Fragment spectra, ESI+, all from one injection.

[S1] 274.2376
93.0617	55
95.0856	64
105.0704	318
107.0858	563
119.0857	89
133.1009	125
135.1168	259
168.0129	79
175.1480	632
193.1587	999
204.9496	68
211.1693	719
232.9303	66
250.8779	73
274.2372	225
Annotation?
C15H32NO3+; most likely C15H28O3 as [M+NH4]+. No structure assigned. Eluted at 4.4 min.

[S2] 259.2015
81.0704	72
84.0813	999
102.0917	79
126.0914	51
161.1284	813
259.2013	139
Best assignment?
Main product ions: 161.1284 C7H17N2O2+, 102.0917 C5H12NO+, 84.0813 C5H10N+. C13H27N2O3+; most likely C13H26N2O3 as [M+H]+. No structure assigned. Class: Fatty Acyls. Eluted at 4.4 min.

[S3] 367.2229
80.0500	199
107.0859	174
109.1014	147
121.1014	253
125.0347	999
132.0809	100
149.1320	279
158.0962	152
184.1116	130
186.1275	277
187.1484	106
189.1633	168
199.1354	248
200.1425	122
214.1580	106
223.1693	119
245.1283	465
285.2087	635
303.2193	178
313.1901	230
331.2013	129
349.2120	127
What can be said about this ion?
Fragment formulas: 149.1320 C11H17+, 125.0347 C5H5N2O2+. C19H31N2O5+; most likely C19H30N2O5 as [M+H]+. No structure assigned. Eluted at 4.6 min.
Chance of each structure for C19H30N2O5 [M+H]+: 0.13 Heronapyrrole D, CC(=CCc1c[nH]c([N+](=O)[O-])c1)CCC(O)C1(C)CCC(C(C)(C)O)O1 | 0.87 other

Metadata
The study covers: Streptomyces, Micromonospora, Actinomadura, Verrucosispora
Instrument: Q Exactive
Study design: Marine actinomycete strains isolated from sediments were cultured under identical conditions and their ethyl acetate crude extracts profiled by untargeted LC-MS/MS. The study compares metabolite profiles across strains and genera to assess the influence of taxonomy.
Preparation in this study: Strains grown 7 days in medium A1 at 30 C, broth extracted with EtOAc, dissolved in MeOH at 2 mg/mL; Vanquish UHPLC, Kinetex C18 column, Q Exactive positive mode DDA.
Extract: ethyl acetate
Method: Q Exactive, C18, positive mode
Strain: PTE-084
Material: bacterial culture crude extract
Time: 7 days
Medium: medium A1
Dataset: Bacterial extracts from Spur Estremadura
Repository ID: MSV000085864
